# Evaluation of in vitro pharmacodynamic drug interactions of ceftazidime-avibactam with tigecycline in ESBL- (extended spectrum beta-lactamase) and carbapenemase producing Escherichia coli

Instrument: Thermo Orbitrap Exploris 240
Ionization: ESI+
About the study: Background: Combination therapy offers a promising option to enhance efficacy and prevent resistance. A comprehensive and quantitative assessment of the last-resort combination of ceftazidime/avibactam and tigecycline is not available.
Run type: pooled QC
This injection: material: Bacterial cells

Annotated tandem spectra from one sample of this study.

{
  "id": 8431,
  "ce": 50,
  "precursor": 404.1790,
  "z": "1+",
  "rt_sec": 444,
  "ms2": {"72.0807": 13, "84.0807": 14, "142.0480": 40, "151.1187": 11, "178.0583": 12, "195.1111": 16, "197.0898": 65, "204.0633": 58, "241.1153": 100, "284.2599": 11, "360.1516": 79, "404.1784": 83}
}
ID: C18H27N3NaO6+; most likely C18H27N3O6 as [M+Na]+. No structure assigned.
Candidates for C18H27N3O6 [M+Na]+, with the chance of each: Thr-Val-Tyr, CC(C)C(NC(=O)C(N)C(C)O)C(=O)NC(Cc1ccc(O)cc1)C(=O)O: 43% | something else: 57%
Fragment ions: 72.0807 C4H10N+ | 84.0807 C5H10N+ | 142.0480 C4H9NNaO3+ | 178.0583 C6H9N3NaO2+ | 195.1111 C8H16N2NaO2+ | 197.0898 C7H14N2NaO3+ | 204.0633 C9H11NNaO3+ | 241.1153 C9H18N2NaO4+ | 404.1784 precursor

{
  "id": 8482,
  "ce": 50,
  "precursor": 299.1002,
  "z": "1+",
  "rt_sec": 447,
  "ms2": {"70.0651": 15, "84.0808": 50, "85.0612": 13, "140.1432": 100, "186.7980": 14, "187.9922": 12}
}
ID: C11H20KN2O5+; most likely C11H20N2O5 as [M+K]+. No structure assigned. Another ion of the same compound would help confirm this.
Fragment ions: 70.0651 C4H8N+ | 84.0808 C5H10N+ | 140.1432 C9H18N+

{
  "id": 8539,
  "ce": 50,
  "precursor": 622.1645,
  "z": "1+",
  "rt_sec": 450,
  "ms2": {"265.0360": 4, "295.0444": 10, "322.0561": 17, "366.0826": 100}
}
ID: No confident match or formula.

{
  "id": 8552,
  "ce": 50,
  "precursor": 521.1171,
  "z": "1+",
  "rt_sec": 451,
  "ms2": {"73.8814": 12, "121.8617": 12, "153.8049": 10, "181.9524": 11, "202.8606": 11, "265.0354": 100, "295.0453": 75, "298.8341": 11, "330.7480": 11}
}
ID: Unknown.

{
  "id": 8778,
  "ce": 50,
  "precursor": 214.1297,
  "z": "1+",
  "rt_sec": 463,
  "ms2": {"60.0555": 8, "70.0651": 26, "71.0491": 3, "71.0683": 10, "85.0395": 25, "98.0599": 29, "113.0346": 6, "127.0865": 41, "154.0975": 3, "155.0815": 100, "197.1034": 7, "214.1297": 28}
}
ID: Ion formula C8H16N5O2+; adduct and structure open. Class: Carboxylic acids and derivatives.
Fragment ions: 70.0651 C4H8N+ | 85.0395 C3H5N2O+ | 98.0599 C5H8NO+ | 113.0346 C4H5N2O2+ | 127.0865 C6H11N2O+ (loss of C2H5N3O) | 155.0815 C7H11N2O2+ (loss of CH5N3) | 197.1034 C8H13N4O2+ (loss of NH3) | 214.1297 precursor

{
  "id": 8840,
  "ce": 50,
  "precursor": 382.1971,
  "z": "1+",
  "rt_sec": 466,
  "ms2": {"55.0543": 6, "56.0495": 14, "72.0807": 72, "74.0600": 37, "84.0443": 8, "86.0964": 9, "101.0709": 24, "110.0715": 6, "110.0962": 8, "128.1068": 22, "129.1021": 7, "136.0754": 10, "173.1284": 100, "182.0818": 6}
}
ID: C18H28N3O6+; most likely C18H27N3O6 as [M+H]+. No structure assigned.
Candidates for C18H27N3O6 [M+H]+, with the chance of each: Thr-Val-Tyr, CC(C)C(NC(=O)C(N)C(C)O)C(=O)NC(Cc1ccc(O)cc1)C(=O)O: 50% | Val-Thr-Tyr, CC(C)C(N)C(=O)NC(C(=O)NC(Cc1ccc(O)cc1)C(=O)O)C(C)O: 4% | something else: 46%
Fragment ions: 55.0543 C4H7+ | 56.0495 C3H6N+ | 72.0807 C4H10N+ | 74.0600 C3H8NO+ | 84.0443 C4H6NO+ | 86.0964 C5H12N+ | 101.0709 C4H9N2O+ | 110.0715 C5H8N3+ | 110.0962 C7H12N+ | 128.1068 C7H14NO+ | 129.1021 C6H13N2O+ | 136.0754 C8H10NO+ | 173.1284 C8H17N2O2+ | 182.0818 C9H12NO3+

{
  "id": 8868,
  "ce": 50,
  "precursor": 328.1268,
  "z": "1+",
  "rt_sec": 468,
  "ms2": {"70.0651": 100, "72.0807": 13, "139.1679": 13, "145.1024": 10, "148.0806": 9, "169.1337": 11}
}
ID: C12H23KN3O5+; most likely C12H23N3O5 as [M+K]+. No structure assigned. Another ion of the same compound would help confirm this.
Fragment ions: 70.0651 C4H8N+ | 72.0807 C4H10N+ | 169.1337 C9H17N2O+

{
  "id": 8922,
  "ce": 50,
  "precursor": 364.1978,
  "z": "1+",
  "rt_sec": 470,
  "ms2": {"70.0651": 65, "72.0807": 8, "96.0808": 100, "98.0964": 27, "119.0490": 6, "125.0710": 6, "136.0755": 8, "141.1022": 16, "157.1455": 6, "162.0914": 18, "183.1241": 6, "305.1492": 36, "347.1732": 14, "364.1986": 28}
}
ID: C17H26N5O4+; most likely C17H25N5O4 as [M+H]+. No structure assigned.
Fragment ions: 70.0651 C4H8N+ | 72.0807 C4H10N+ | 96.0808 C6H10N+ | 98.0964 C6H12N+ | 119.0490 C8H7O+ | 125.0710 C6H9N2O+ | 136.0755 C8H10NO+ | 141.1022 C7H13N2O+ | 157.1455 C7H17N4+ | 162.0914 C10H12NO+ | 183.1241 C8H15N4O+ | 305.1492 C16H21N2O4+ (loss of CH5N3) | 364.1986 precursor

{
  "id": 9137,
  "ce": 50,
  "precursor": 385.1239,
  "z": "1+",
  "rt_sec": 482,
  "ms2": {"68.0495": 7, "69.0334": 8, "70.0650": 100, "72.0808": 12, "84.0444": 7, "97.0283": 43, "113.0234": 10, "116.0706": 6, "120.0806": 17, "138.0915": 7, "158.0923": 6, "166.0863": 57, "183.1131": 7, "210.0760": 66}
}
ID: Formula C16H20N2O9 ([M+H]+), rings plus double bonds: 8. No structure assigned.
Fragment ions: 68.0495 C4H6N+ | 69.0334 C4H5O+ | 70.0650 C4H8N+ | 72.0808 C4H10N+ | 84.0444 C4H6NO+ | 97.0283 C5H5O2+ | 113.0234 C5H5O3+ | 116.0706 C5H10NO2+ | 120.0806 C8H10N+ | 138.0915 C8H12NO+ | 166.0863 C9H12NO2+ | 183.1131 C9H15N2O2+ | 210.0760 C10H12NO4+

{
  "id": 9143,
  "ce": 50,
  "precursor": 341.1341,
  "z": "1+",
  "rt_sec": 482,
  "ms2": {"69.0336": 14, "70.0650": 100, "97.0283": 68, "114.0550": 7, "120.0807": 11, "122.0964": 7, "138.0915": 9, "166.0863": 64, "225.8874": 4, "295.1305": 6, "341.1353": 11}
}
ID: C15H21N2O7+; most likely C15H20N2O7 as [M+H]+. No structure assigned.
Fragment ions: 69.0336 C4H5O+ | 70.0650 C4H8N+ | 97.0283 C5H5O2+ | 114.0550 C5H8NO2+ | 120.0807 C8H10N+ | 122.0964 C8H12N+ | 138.0915 C8H12NO+ | 166.0863 C9H12NO2+ | 341.1353 precursor

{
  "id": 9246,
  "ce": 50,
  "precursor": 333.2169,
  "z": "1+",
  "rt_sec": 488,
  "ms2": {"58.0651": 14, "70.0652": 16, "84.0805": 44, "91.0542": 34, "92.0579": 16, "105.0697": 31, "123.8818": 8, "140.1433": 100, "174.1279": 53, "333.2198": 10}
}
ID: C19H29N2O3+; most likely C19H28N2O3 as [M+H]+. No structure assigned. Class: Carboxylic acids and derivatives.
Candidates for C19H28N2O3 [M+H]+, with the chance of each: CCCCCN1CCCC1C(=O)NC(Cc1ccccc1)C(=O)O: 10% | something else: 90%
Fragment ions: 58.0651 C3H8N+ | 70.0652 C4H8N+ | 84.0805 C5H10N+ | 91.0542 C7H7+ | 105.0697 C8H9+ | 140.1433 C9H18N+ | 174.1279 C12H16N+ | 333.2198 precursor

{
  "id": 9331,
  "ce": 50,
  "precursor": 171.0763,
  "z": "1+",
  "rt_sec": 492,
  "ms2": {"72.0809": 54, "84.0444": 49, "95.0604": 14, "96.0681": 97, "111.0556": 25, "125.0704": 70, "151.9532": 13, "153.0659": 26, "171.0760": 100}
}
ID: C7H11N2O3+; most likely C7H10N2O3 as [M+H]+. No structure assigned.
Candidates for C7H10N2O3 [M+H]+, with the chance of each: 1-methyl-5-imidazolelactic acid, Cn1cncc1CC(O)C(=O)O: 50% | something else: 50%
Fragment ions: 72.0809 C4H10N+ (loss of C3HNO3) | 84.0444 C4H6NO+ (loss of C3H5NO2) | 95.0604 C5H7N2+ (loss of C2H4O3) | 111.0556 C5H7N2O+ (loss of C2H4O2) | 125.0704 C6H9N2O+ (loss of CH2O2) | 153.0659 C7H9N2O2+ (loss of H2O) | 171.0760 precursor

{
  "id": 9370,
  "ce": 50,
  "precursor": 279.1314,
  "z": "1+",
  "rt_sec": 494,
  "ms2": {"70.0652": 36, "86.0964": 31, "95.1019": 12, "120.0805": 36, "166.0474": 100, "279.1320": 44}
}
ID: Ion formula C12H20N2NaO4+; adduct and structure open. Another ion of the same compound would help confirm this.
Fragment ions: 70.0652 C4H8N+ | 86.0964 C5H12N+ | 120.0805 C8H10N+ | 166.0474 C6H9NNaO3+ | 279.1320 precursor

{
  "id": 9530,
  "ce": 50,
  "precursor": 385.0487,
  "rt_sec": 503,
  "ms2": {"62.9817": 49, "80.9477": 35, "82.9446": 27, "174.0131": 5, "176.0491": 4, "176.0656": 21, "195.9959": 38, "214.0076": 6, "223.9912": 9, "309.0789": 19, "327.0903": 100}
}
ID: Unassigned.

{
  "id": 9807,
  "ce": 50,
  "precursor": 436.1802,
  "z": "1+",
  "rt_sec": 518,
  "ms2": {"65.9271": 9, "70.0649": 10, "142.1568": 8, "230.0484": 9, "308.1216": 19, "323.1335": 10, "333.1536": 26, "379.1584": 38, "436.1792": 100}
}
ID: C17H27N5NaO7+; most likely C17H27N5O7 as [M+Na]+. No structure assigned.
Candidates for C17H27N5O7 [M+Na]+, with the chance of each: CC(=O)NC(C)C(=O)N1CCCC1C(=O)NCC(=O)NC(C)C(=O)NCC(=O)O (in silico): 14% | something else: 86%
Fragment ions: 70.0649 C4H8N+ | 308.1216 C12H19N3NaO5+ | 333.1536 C14H22N4NaO4+ | 379.1584 C15H24N4NaO6+ (loss of C2H3NO) | 436.1792 precursor

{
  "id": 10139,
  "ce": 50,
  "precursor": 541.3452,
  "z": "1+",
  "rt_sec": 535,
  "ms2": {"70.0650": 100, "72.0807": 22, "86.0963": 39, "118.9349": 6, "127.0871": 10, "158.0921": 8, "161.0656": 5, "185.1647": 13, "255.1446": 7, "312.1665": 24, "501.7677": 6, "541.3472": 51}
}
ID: C24H45N8O6+; most likely C24H44N8O6 as [M+H]+. No structure assigned. Class: Polypeptides.
Fragment ions: 70.0650 C4H8N+ | 72.0807 C4H10N+ | 86.0963 C5H12N+ | 127.0871 C6H11N2O+ | 158.0921 C6H12N3O2+ | 185.1647 C10H21N2O+ | 255.1446 C11H19N4O3+ | 312.1665 C13H22N5O4+ | 541.3472 precursor

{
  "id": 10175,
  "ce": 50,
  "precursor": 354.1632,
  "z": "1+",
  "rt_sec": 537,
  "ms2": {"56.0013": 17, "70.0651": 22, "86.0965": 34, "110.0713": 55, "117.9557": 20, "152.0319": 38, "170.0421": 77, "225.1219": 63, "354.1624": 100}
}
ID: C14H25N3NaO6+; most likely C14H25N3O6 as [M+Na]+. No structure assigned.
Fragment ions: 70.0651 C4H8N+ | 86.0965 C5H12N+ | 110.0713 C5H8N3+ | 152.0319 C5H7NNaO3+ | 170.0421 C5H9NNaO4+ | 354.1624 precursor

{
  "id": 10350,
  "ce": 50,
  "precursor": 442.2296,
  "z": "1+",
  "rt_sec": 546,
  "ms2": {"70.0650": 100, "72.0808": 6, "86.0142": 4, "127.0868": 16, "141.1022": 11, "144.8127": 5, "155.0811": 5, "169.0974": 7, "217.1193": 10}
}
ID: C19H32N5O7+; most likely C19H31N5O7 as [M+H]+. No structure assigned. Class: Polypeptides.
Candidates for C19H31N5O7 [M+H]+, with the chance of each: CC(NC(=O)C1CCCN1C(=O)CN)C(=O)N1CCCC1C(=O)NC(C(=O)O)C(C)O: 21% | CC(N)C(=O)N1CCCC1C(=O)NCC(=O)N1CCCC1C(=O)NC(C(=O)O)C(C)O (in silico): 14% | CC(NC(=O)C1CCCN1C(=O)C1CCCN1C(=O)CN)C(=O)NC(C(=O)O)C(C)O: 4% | something else: 61%
Fragment ions: 70.0650 C4H8N+ | 72.0808 C4H10N+ | 127.0868 C6H11N2O+ | 141.1022 C7H13N2O+ | 155.0811 C7H11N2O2+ | 169.0974 C8H13N2O2+

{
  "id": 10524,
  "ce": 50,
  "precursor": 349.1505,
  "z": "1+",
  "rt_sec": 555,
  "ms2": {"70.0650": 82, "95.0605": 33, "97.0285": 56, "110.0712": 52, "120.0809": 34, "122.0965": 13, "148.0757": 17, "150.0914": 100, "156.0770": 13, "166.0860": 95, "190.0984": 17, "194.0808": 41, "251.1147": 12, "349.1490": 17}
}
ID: Best ion formula, uncertain: C16H21N4O5+. Class: Carboxylic acids and derivatives.
Fragment ions: 70.0650 C4H8N+ | 95.0605 C5H7N2+ | 97.0285 C5H5O2+ | 110.0712 C5H8N3+ | 120.0809 C8H10N+ | 122.0965 C8H12N+ | 148.0757 C9H10NO+ | 150.0914 C9H12NO+ | 156.0770 C6H10N3O2+ | 166.0860 C9H12NO2+ | 190.0984 C12H14O2+• | 194.0808 C10H12NO3+ | 349.1490 precursor

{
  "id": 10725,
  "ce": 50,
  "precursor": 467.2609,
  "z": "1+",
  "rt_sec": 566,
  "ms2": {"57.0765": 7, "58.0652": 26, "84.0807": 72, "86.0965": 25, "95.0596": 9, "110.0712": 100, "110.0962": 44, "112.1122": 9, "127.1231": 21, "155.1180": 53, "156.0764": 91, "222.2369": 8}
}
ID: Formula C21H34N6O6 ([M+H]+), rings plus double bonds: 8. No structure assigned.
Fragment ions: 58.0652 C3H8N+ | 84.0807 C5H10N+ | 86.0965 C5H12N+ | 95.0596 C5H7N2+ | 110.0712 C5H8N3+ | 110.0962 C7H12N+ | 112.1122 C7H14N+ | 127.1231 C7H15N2+ | 155.1180 C8H15N2O+ | 156.0764 C6H10N3O2+

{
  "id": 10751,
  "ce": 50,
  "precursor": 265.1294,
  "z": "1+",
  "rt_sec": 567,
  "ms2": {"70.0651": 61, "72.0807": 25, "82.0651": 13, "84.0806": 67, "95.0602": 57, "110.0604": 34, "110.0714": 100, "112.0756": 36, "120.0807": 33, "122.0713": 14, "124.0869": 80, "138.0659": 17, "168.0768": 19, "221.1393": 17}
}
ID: Best ion formula, uncertain: C12H17N4O3+.
Fragment ions: 70.0651 C4H8N+ | 72.0807 C4H10N+ | 82.0651 C5H8N+ | 84.0806 C5H10N+ | 95.0602 C5H7N2+ | 110.0604 C6H8NO+ | 110.0714 C5H8N3+ | 112.0756 C6H10NO+ | 120.0807 C8H10N+ | 122.0713 C6H8N3+ | 124.0869 C6H10N3+ | 138.0659 C6H8N3O+ | 168.0768 C7H10N3O2+ (loss of C5H7NO)

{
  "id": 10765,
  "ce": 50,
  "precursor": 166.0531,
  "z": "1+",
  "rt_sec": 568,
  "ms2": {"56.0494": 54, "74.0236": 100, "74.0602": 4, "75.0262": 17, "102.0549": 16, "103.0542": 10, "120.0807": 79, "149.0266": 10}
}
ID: Ion formula C5H12NO3S+; adduct and structure open.
Fragment ions: 56.0494 C3H6N+ | 74.0236 C2H4NO2+ (loss of C3H8OS) | 102.0549 C4H8NO2+ (loss of CH4OS) | 149.0266 C5H9O3S+ (loss of NH3)

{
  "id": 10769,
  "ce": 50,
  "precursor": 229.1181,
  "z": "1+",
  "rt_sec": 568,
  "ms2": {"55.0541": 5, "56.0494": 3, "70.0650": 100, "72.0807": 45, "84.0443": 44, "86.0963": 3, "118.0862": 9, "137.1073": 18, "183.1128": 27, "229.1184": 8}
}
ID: Level 3: C10H16N2O4 | [M+H]+ | Pyroglutamylvaline or isomer | CC(C)C(NC(=O)C1CCC(=O)N1)C(=O)O.
Fragment ions: 55.0541 C4H7+ | 56.0494 C3H6N+ | 70.0650 C4H8N+ | 72.0807 C4H10N+ | 84.0443 C4H6NO+ | 86.0963 C5H12N+ | 118.0862 C5H12NO2+ | 183.1128 C9H15N2O2+ (loss of CH2O2) | 229.1184 precursor

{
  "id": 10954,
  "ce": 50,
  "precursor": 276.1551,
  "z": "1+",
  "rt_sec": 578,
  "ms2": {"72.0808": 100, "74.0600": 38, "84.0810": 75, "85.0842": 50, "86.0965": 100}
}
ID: Ion formula C11H22N3O5+; adduct and structure open. Another ion of the same compound would help confirm this.
Fragment ions: 72.0808 C4H10N+ | 74.0600 C3H8NO+ | 84.0810 C5H10N+ | 86.0965 C5H12N+

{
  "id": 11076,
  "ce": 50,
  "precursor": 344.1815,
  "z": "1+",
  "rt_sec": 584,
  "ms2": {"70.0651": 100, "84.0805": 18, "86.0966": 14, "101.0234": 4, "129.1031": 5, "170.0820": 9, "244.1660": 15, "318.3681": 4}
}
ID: C15H26N3O6+; most likely C15H25N3O6 as [M+H]+. No structure assigned.
Candidates for C15H25N3O6 [M+H]+, with the chance of each: NCCCCC(NC(=O)C1CCCN1C(=O)CCC(=O)O)C(=O)O (in silico): 13% | something else: 87%
Fragment ions: 70.0651 C4H8N+ | 84.0805 C5H10N+ | 86.0966 C5H12N+ | 101.0234 C4H5O3+ | 129.1031 C6H13N2O+ | 170.0820 C8H12NO3+ | 244.1660 C11H22N3O3+

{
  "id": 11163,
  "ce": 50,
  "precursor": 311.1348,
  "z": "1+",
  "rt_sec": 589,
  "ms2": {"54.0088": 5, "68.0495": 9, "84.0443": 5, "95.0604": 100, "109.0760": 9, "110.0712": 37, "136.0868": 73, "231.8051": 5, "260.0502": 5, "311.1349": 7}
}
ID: Best ion formula, uncertain: C13H19N4O5+.
Fragment ions: 68.0495 C4H6N+ | 84.0443 C4H6NO+ | 95.0604 C5H7N2+ | 109.0760 C6H9N2+ | 110.0712 C5H8N3+ | 136.0868 C7H10N3+ | 311.1349 precursor

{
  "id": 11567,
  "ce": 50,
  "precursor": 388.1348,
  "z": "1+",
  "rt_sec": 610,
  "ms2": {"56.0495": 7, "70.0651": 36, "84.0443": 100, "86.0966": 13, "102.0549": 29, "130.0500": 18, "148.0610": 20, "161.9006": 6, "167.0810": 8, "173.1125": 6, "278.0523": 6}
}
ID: Best ion formula, uncertain: C15H22N3O9+.
Candidates, with the chance of each: H-Glu-Glu-Glu-OH, NC(CCC(=O)O)C(=O)NC(CCC(=O)O)C(=O)NC(CCC(=O)O)C(=O)O as [M+H-H2O]+: 30% | O=C(O)CCC(NC(=O)C(CCC(=O)O)NC(=O)C1CCC(=O)N1)C(=O)O as [M+H]+ (in silico): 6% | something else: 64%
Fragment ions: 56.0495 C3H6N+ | 70.0651 C4H8N+ | 84.0443 C4H6NO+ | 86.0966 C5H12N+ | 102.0549 C4H8NO2+ | 130.0500 C5H8NO3+ | 148.0610 C5H10NO4+ | 167.0810 C8H11N2O2+

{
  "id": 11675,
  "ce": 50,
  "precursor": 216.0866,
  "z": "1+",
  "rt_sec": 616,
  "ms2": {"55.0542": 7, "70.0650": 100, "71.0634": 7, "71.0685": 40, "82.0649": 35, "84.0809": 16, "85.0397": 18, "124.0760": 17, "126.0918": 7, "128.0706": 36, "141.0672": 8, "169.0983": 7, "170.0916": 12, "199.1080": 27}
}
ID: C9H14NO5+; most likely C9H13NO5 as [M+H]+. No structure assigned. Class: Carboxylic acids and derivatives.
Candidates for C9H13NO5 [M+H]+, with the chance of each: CC(=O)NC1(C(=O)O)CCC(C(=O)O)C1 (in silico): 5% | CC(=O)N1C(C(=O)O)CCCC1C(=O)O (in silico): 5% | something else: 90%
Fragment ions: 55.0542 C4H7+ | 70.0650 C4H8N+ | 82.0649 C5H8N+ | 84.0809 C5H10N+ | 124.0760 C7H10NO+ (loss of C2H4O4) | 126.0918 C7H12NO+ (loss of C2H2O4) | 128.0706 C6H10NO2+ (loss of C3H4O3)

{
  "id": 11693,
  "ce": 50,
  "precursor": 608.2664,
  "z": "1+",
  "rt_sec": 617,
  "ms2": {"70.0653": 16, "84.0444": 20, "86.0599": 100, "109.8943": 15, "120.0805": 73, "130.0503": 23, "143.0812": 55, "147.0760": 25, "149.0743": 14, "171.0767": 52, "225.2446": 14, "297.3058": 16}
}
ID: Ion formula C26H38N7O10+; adduct and structure open.
Fragment ions: 70.0653 C4H8N+ | 84.0444 C4H6NO+ | 86.0599 C4H8NO+ | 120.0805 C8H10N+ | 130.0503 C5H8NO3+ | 143.0812 C6H11N2O2+ | 147.0760 C5H11N2O3+ | 171.0767 C7H11N2O3+

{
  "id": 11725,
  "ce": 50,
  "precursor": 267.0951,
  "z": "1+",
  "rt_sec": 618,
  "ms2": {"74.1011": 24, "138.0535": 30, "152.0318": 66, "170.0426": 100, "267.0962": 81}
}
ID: C10H16N2NaO5+; most likely C10H16N2O5 as [M+Na]+. No structure assigned.
Candidates for C10H16N2O5 [M+Na]+, with the chance of each: Glu-Pro, NC(CCC(=O)O)C(=O)N1CCCC1C(=O)O: 9% | Prolylglutamic acid, O=C(O)CCC(NC(=O)C1CCCN1)C(=O)O: 7% | gamma-Glutamylproline, NC(CCC(=O)N1CCCC1C(=O)O)C(=O)O: 5% | something else: 79%
Fragment ions: 152.0318 C5H7NNaO3+ | 170.0426 C5H9NNaO4+ (loss of C5H7NO) | 267.0962 precursor

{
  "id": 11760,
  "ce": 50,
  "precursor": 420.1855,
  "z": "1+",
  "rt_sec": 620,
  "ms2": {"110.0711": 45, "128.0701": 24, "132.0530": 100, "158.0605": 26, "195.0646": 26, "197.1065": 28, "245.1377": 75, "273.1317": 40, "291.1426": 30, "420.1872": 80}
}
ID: C17H27N5NaO6+; most likely C17H27N5O6 as [M+Na]+. No structure assigned. Class: Polypeptides. Another ion of the same compound would help confirm this.
Fragment ions: 110.0711 C5H8N3+ | 128.0701 C6H10NO2+ | 132.0530 C5H7N3Na+ | 158.0605 C10H8NO+ | 197.1065 C13H13N2+ | 291.1426 C12H20N4NaO3+ | 420.1872 precursor

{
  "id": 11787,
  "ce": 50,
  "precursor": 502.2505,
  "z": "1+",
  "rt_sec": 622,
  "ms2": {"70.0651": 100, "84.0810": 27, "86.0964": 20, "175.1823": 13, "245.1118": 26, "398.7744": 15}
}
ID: C21H36N5O9+; most likely C21H35N5O9 as [M+H]+. No structure assigned.
Fragment ions: 70.0651 C4H8N+ | 84.0810 C5H10N+ | 86.0964 C5H12N+ | 245.1118 C8H15N5O4+•

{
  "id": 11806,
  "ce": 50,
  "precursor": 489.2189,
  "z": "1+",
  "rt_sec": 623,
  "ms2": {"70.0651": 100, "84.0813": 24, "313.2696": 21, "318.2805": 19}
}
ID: C20H33N4O10+; most likely C10H16N2O5 as [2M+H]+. No structure assigned. Class: Carboxylic acids and derivatives. Another ion of the same compound would help confirm this.
Fragment ions: 70.0651 C4H8N+ | 84.0813 C5H10N+
